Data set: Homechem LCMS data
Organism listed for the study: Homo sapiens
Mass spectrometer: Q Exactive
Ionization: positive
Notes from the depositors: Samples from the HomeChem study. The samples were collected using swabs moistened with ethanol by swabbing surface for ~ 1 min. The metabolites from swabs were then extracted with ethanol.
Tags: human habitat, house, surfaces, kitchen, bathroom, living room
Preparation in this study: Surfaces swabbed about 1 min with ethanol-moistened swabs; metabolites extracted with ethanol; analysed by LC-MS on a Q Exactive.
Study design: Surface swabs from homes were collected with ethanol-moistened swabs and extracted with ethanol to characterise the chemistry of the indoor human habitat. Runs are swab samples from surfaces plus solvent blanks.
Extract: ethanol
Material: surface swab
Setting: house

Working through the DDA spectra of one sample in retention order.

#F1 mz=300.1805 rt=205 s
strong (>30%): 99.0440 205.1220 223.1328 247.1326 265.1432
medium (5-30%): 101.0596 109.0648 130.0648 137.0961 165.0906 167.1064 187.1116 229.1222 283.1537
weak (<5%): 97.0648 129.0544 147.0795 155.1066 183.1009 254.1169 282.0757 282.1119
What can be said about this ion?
C15H26NO5+; most likely C15H22O5 as [M+NH4]+. No structure assigned. Estimated probability 0.99.
Possible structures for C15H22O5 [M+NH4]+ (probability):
13% 2,5,8,11,14-Pentadecanepentone, CC(=O)CCC(=O)CCC(=O)CCC(=O)CCC(C)=O
87% other
Peaks:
283.1537 C15H23O5+ (loss of NH3)
265.1432 C15H21O4+ (loss of H2O + NH3)
247.1326 C15H19O3+ (loss of 2 H2O + NH3)
229.1222 C15H17O2+ (loss of H9NO3)
223.1328 C13H19O3+ (loss of C2H7NO2)
205.1220 C13H17O2+ (loss of C2H9NO3)
187.1116 C13H15O+ (loss of C2H11NO4)
167.1064 C10H15O2+ (loss of C5H11NO3)
165.0906 C10H13O2+ (loss of C5H13NO3)
155.1066 C9H15O2+ (loss of C6H11NO3)
137.0961 C9H13O+ (loss of C6H13NO4)
129.0544 C6H9O3+ (loss of C9H17NO2)
109.0648 C7H9O+ (loss of C8H17NO4)
101.0596 C5H9O2+ (loss of C10H17NO3)
99.0440 C5H7O2+

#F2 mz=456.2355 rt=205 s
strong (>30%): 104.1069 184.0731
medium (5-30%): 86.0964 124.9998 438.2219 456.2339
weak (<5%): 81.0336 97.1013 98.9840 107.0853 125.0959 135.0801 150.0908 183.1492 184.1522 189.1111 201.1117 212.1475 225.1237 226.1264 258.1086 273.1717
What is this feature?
C19H39NO9P+; most likely C19H38NO9P as [M+H]+. No structure assigned. Likely class: Glycerophospholipids. Estimated probability 0.90.
Possible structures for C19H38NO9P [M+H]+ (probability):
13% CCOC(=O)CCCCCCCC(=O)OCC(O)COP(=O)([O-])OCC[N+](C)(C)C (in silico)
87% other
Peaks:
456.2339 precursor
184.0731 C5H15NO4P+
124.9998 C2H6O4P+
104.1069 C5H14NO+
86.0964 C5H12N+

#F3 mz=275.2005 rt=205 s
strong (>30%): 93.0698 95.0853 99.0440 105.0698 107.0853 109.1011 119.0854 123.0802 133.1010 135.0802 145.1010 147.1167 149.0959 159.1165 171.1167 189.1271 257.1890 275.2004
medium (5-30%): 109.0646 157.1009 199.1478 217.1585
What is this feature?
The ion is C18H27O2+. Estimated probability 1.00.
Peaks:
275.2004 precursor
257.1890 C18H25O+ (loss of H2O)
217.1585 C15H21O+ (loss of C3H6O)
199.1478 C15H19+ (loss of C3H8O2)
189.1271 C13H17O+ (loss of C5H10O)
171.1167 C13H15+ (loss of C5H12O2)
159.1165 C12H15+ (loss of C6H12O2)
157.1009 C12H13+ (loss of C6H14O2)
149.0959 C10H13O+ (loss of C8H14O)
147.1167 C11H15+ (loss of C7H12O2)
145.1010 C11H13+ (loss of C7H14O2)
133.1010 C10H13+ (loss of C8H14O2)
123.0802 C8H11O+ (loss of C10H16O)
119.0854 C9H11+ (loss of C9H16O2)
109.1011 C8H13+ (loss of C10H14O2)
109.0646 C7H9O+ (loss of C11H18O)
107.0853 C8H11+ (loss of C10H16O2)
105.0698 C8H9+ (loss of C10H18O2)
99.0440 C5H7O2+ (loss of C13H20)
95.0853 C7H11+ (loss of C11H16O2)
93.0698 C7H9+ (loss of C11H18O2)

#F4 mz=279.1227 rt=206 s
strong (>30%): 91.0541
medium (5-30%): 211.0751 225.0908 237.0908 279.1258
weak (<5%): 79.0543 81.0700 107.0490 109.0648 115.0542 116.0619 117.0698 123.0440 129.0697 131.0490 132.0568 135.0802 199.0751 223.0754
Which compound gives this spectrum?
The ion is C15H19O5+. Estimated probability 0.98.
Possible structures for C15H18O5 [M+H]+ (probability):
16% CC1(C)OC2OC(C=O)C(OCc3ccccc3)C2O1
84% other
Peaks:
225.0908 C15H13O2+ (loss of 3 H2O)
211.0751 C14H11O2+ (loss of CH8O3)
91.0541 C7H7+ (loss of C8H12O5)

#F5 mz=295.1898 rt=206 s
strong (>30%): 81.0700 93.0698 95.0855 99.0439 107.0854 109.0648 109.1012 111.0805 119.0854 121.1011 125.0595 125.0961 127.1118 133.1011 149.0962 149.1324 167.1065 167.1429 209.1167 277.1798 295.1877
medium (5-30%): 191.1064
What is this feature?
The ion is C17H27O4+. Estimated probability 0.99.
Peaks:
295.1877 precursor
277.1798 C17H25O3+ (loss of H2O)
209.1167 C12H17O3+ (loss of C5H10O)
191.1064 C12H15O2+ (loss of C5H12O2)
167.1429 C11H19O+ (loss of C6H8O3)
167.1065 C10H15O2+ (loss of C7H12O2)
149.1324 C11H17+ (loss of C6H10O4)
149.0962 C10H13O+ (loss of C7H14O3)
133.1011 C10H13+ (loss of C7H14O4)
127.1118 C8H15O+ (loss of C9H12O3)
125.0595 C7H9O2+ (loss of C10H18O2)
121.1011 C9H13+ (loss of C8H14O4)
119.0854 C9H11+ (loss of C8H16O4)
111.0805 C7H11O+ (loss of C10H16O3)
109.1012 C8H13+ (loss of C9H14O4)
109.0648 C7H9O+ (loss of C10H18O3)
107.0854 C8H11+ (loss of C9H16O4)
99.0439 C5H7O2+ (loss of C12H20O2)
95.0855 C7H11+
93.0698 C7H9+
81.0700 C6H9+
